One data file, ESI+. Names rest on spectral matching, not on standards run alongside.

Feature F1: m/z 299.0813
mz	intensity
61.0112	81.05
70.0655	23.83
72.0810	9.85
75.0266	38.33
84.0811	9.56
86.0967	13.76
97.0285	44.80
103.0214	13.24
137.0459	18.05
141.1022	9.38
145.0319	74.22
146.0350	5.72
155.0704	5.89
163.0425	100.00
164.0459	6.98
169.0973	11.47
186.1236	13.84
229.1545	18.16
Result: Formula C11H14N4O4S, ion [M+H]+. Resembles 5'-Methylthioinosine (CSCC1OC(n2cnc3c(=O)nc[nH]c32)C(O)C1O) but not peak for peak; possibly an isomer. Eluted at 83 s.
Peak assignments: 163.0425: C6H11O3S+ (C5H4N4O lost) | 145.0319: C6H9O2S+ (C5H6N4O2 lost) | 137.0459: C5H5N4O+ (C6H10O3S lost) | 103.0214: C4H7OS+ (C7H8N4O3 lost) | 97.0285: C5H5O2+ | 75.0266: C3H7S+ | 61.0112: C2H5S+

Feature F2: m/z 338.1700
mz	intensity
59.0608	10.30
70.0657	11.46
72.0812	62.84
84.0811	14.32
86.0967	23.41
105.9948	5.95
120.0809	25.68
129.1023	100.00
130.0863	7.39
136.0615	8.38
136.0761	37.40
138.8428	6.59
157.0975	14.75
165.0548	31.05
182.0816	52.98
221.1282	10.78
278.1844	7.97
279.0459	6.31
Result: Ion C16H24N3O5+, likely [M+H]+ of C16H23N3O5; structure open. Eluted at 71 s.
Peak assignments: 221.1282: C12H17N2O2+ (C4H7NO3 lost) | 182.0816: C9H12NO3+ (C7H12N2O2 lost) | 165.0548: C9H9O3+ (C7H15N3O2 lost) | 157.0975: C7H13N2O2+ (C9H11NO3 lost) | 136.0761: C8H10NO+ | 136.0615: C4H10NO4+ | 130.0863: C6H12NO2+ | 129.1023: C6H13N2O+ | 120.0809: C8H10N+ | 86.0967: C5H12N+ | 84.0811: C5H10N+ | 72.0812: C4H10N+ | 70.0657: C4H8N+ | 59.0608: C2H7N2+
Ranked candidates for C16H23N3O5 [M+H]+: 19% Gly-Val-Tyr, CC(C)C(NC(=O)CN)C(=O)NC(Cc1ccc(O)cc1)C(=O)O | 4% Val-Gly-Tyr, CC(C)C(N)C(=O)NCC(=O)NC(Cc1ccc(O)cc1)C(=O)O | 77% not listed

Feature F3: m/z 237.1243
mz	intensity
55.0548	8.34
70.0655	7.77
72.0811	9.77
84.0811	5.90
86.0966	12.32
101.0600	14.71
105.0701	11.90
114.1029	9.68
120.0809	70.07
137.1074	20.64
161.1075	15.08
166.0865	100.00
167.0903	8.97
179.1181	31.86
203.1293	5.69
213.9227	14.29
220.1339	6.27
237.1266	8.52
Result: Ion C12H17N2O3+, likely [M+H]+ of C12H16N2O3; structure open. Likely class: Carboxylic acids and derivatives. Eluted at 59 s.
Peak assignments: 179.1181: C10H15N2O+ (C2H2O2 lost) | 166.0865: C9H12NO2+ (C3H5NO lost) | 161.1075: C10H13N2+ (C2H4O3 lost) | 137.1074: C8H13N2+ (C4H4O3 lost) | 120.0809: C8H10N+ (C4H7NO3 lost) | 105.0701: C8H9+ (C4H8N2O3 lost) | 101.0600: C5H9O2+ (C7H8N2O lost) | 86.0966: C5H12N+ (C7H5NO3 lost) | 84.0811: C5H10N+ (C7H7NO3 lost) | 72.0811: C4H10N+ (C8H7NO3 lost) | 70.0655: C4H8N+ (C8H9NO3 lost) | 55.0548: C4H7+ (C8H10N2O3 lost)
Ranked candidates for C12H16N2O3 [M+H]+: 26% Ala-phe, CC(N)C(=O)NC(Cc1ccccc1)C(=O)O | 5% beta-Ala-Phe, NCCC(=O)NC(Cc1ccccc1)C(=O)O | 3% 2-[[2-(methylamino)acetyl]amino]-3-phenylpropanoic acid, CNCC(=O)NC(Cc1ccccc1)C(=O)O (in silico) | 66% not listed

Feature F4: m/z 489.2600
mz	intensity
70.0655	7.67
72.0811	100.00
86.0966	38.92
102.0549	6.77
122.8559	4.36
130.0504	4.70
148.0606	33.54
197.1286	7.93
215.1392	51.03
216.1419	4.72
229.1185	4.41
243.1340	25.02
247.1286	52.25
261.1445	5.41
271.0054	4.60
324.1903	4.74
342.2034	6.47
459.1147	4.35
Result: Ion C21H37N4O9+, likely [M+H]+ of C21H36N4O9; structure open. Likely class: Polypeptides. Eluted at 88 s.
Peak assignments: 342.2034: C16H28N3O5+ (C5H9NO4 lost) | 324.1903: C16H26N3O4+ (C5H11NO5 lost) | 261.1445: C11H21N2O5+ | 247.1286: C10H19N2O5+ | 243.1340: C11H19N2O4+ | 229.1185: C10H17N2O4+ | 215.1392: C10H19N2O3+ | 197.1286: C10H17N2O2+ | 148.0606: C5H10NO4+ | 130.0504: C5H8NO3+ | 102.0549: C4H8NO2+ | 86.0966: C5H12N+ | 72.0811: C4H10N+ | 70.0655: C4H8N+
Ranked candidates for C21H36N4O9 [M+H]+: 6% CC(C)CC(NC(=O)C(N)CCC(=O)O)C(=O)NC(C(=O)NC(CCC(=O)O)C(=O)O)C(C)C (in silico) | 4% CCC(C)C(NC(=O)C(N)CCC(=O)O)C(=O)NC(C(=O)NC(CCC(=O)O)C(=O)O)C(C)C (in silico) | 90% not listed

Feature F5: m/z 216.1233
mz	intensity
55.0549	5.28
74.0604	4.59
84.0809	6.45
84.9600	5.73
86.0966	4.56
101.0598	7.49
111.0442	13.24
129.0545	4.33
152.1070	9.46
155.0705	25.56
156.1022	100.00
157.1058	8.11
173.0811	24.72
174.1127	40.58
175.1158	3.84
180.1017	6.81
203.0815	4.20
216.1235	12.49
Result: Ion C10H18NO4+, likely [M+H]+ of C10H17NO4; structure open. Eluted at 68 s.
Peak assignments: 216.1235: C10H18NO4+ precursor | 180.1017: C10H14NO2+ (2 H2O lost) | 174.1127: C8H16NO3+ (C2H2O lost) | 173.0811: C8H13O4+ (C2H5N lost) | 156.1022: C8H14NO2+ (C2H4O2 lost) | 155.0705: C8H11O3+ (C2H7NO lost) | 152.1070: C9H14NO+ (CH2O2 + H2O lost) | 129.0545: C6H9O3+ (C4H9NO lost) | 111.0442: C6H7O2+ (C4H11NO2 lost) | 101.0598: C5H9O2+ (C5H9NO2 lost) | 86.0966: C5H12N+ (C5H6O4 lost) | 84.0809: C5H10N+ (C5H8O4 lost) | 74.0604: C3H8NO+ (C7H10O3 lost) | 55.0549: C4H7+ (C6H11NO4 lost)

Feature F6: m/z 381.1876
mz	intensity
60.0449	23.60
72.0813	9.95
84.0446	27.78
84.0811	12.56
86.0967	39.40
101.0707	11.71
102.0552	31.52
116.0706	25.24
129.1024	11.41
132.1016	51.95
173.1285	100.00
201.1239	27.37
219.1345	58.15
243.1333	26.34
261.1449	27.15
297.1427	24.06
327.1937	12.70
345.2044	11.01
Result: Ion C15H29N2O9+, likely [M+H]+ of C15H28N2O9; structure open. Likely class: Carboxylic acids and derivatives. Eluted at 67 s.
Peak assignments: 261.1449: C11H21N2O5+ (C4H8O4 lost) | 243.1333: C11H19N2O4+ (C4H10O5 lost) | 219.1345: C9H19N2O4+ (C6H10O5 lost) | 201.1239: C9H17N2O3+ (C6H12O6 lost) | 173.1285: C8H17N2O2+ | 132.1016: C6H14NO2+ | 129.1024: C6H13N2O+ | 116.0706: C5H10NO2+ | 102.0552: C4H8NO2+ | 101.0707: C4H9N2O+ | 86.0967: C5H12N+ | 84.0811: C5H10N+ | 84.0446: C4H6NO+ | 72.0813: C4H10N+ | 60.0449: C2H6NO+

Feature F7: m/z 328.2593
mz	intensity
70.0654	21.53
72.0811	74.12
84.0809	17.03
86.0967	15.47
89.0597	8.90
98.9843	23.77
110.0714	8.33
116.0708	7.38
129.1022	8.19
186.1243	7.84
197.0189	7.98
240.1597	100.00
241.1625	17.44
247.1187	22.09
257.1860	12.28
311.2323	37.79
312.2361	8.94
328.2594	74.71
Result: Ion C17H34N3O3+, likely [M+H]+ of C17H33N3O3; structure open. Eluted at 94 s.
Peak assignments: 328.2594: C17H34N3O3+ precursor | 311.2323: C17H31N2O3+ (NH3 lost) | 257.1860: C13H25N2O3+ (C4H9N lost) | 240.1597: C13H22NO3+ (C4H12N2 lost) | 186.1243: C8H16N3O2+ (C9H18O lost) | 129.1022: C6H13N2O+ (C11H21NO2 lost) | 116.0708: C5H10NO2+ | 110.0714: C5H8N3+ | 86.0967: C5H12N+ | 84.0809: C5H10N+ | 72.0811: C4H10N+ | 70.0654: C4H8N+

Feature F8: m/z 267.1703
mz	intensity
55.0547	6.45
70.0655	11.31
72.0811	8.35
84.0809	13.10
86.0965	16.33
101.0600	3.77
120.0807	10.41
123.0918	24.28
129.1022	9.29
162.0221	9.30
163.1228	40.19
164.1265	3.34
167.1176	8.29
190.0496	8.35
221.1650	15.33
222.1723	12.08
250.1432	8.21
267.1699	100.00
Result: Ion formula probably C14H23N2O3+. Eluted at 98 s.
Peak assignments: 267.1699: C14H23N2O3+ precursor | 250.1432: C14H20NO3+ (NH3 lost) | 222.1723: C13H22N2O+• | 221.1650: C13H21N2O+ (CH2O2 lost) | 167.1176: C9H15N2O+ (C5H8O2 lost) | 163.1228: C10H15N2+ (C4H8O3 lost) | 129.1022: C6H13N2O+ (C8H10O2 lost) | 123.0918: C7H11N2+ (C7H12O3 lost) | 120.0807: C8H10N+ (C6H13NO3 lost) | 101.0600: C5H9O2+ (C9H14N2O lost) | 86.0965: C5H12N+ (C9H11NO3 lost) | 84.0809: C5H10N+ (C9H13NO3 lost) | 72.0811: C4H10N+ (C10H13NO3 lost) | 70.0655: C4H8N+ (C10H15NO3 lost) | 55.0547: C4H7+

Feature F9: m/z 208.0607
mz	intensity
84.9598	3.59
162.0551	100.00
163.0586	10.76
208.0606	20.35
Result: Ion C10H10NO4+, likely [M+H]+ of C10H9NO4; structure open. Eluted at 95 s.
Peak assignments: 208.0606: C10H10NO4+ precursor | 162.0551: C9H8NO2+ (CH2O2 lost)

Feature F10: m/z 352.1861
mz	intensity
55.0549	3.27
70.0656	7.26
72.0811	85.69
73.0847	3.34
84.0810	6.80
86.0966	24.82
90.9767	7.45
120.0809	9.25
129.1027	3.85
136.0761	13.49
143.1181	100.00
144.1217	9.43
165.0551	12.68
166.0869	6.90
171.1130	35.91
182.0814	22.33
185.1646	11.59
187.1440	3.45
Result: Ion C17H26N3O5+, likely [M+H]+ of C17H25N3O5; structure open. Likely class: Polypeptides. Eluted at 81 s.
Peak assignments: 185.1646: C10H21N2O+ (C7H5NO4 lost) | 182.0814: C9H12NO3+ (C8H14N2O2 lost) | 171.1130: C8H15N2O2+ (C9H11NO3 lost) | 166.0869: C9H12NO2+ (C8H14N2O3 lost) | 165.0551: C9H9O3+ (C8H17N3O2 lost) | 143.1181: C7H15N2O+ | 136.0761: C8H10NO+ | 120.0809: C8H10N+ | 86.0966: C5H12N+ | 84.0810: C5H10N+ | 72.0811: C4H10N+ | 70.0656: C4H8N+
Ranked candidates for C17H25N3O5 [M+H]+: 51% Ala-Val-Tyr, CC(N)C(=O)NC(C(=O)NC(Cc1ccc(O)cc1)C(=O)O)C(C)C | 10% Val-Ala-Tyr, CC(NC(=O)C(N)C(C)C)C(=O)NC(Cc1ccc(O)cc1)C(=O)O | 8% Gly-Leu-Tyr, CC(C)CC(NC(=O)CN)C(=O)NC(Cc1ccc(O)cc1)C(=O)O | 31% not listed

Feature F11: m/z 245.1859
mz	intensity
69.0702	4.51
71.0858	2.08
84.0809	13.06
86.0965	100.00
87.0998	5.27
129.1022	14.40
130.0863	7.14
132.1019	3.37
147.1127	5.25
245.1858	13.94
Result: [M+H]+ of C12H24N2O3. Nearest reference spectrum Leucylleucine, CC(C)CC(N)C(=O)NC(CC(C)C)C(=O)O; the fit is partial, so an isomer is as likely. Ambiguous: H-Leu-Ile-OH (CCC(C)C(NC(=O)C(N)CC(C)C)C(=O)O) fits too. (Organic acids and derivatives / Carboxylic acids and derivatives). Eluted at 97 s.
Peak assignments: 245.1858: C12H25N2O3+ precursor | 147.1127: C6H15N2O2+ (C6H10O lost) | 132.1019: C6H14NO2+ (C6H11NO lost) | 86.0965: C5H12N+ (C7H13NO3 lost)

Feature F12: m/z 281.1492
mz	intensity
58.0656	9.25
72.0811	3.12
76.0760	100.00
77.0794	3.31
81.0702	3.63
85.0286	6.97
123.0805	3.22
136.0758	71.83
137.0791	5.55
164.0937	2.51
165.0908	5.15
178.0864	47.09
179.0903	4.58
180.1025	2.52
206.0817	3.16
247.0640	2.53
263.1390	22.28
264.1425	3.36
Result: Ion C14H21N2O4+, likely [M+H]+ of C14H20N2O4; structure open. Likely class: Carboxylic acids and derivatives. Eluted at 71 s.
Peak assignments: 263.1390: C14H19N2O3+ (H2O lost) | 178.0864: C10H12NO2+ (C4H9NO2 lost) | 165.0908: C10H13O2+ (C4H8N2O2 lost) | 136.0758: C8H10NO+ (C6H11NO3 lost) | 85.0286: C4H5O2+ (C10H16N2O2 lost) | 76.0760: C3H10NO+ | 58.0656: C3H8N+

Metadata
Organism or sample type: Rattus norvegicus
Acquired on: Q Exactive
Material: feces
Project: ONR RatStudy
Tags: Sleep Deprivation
Repository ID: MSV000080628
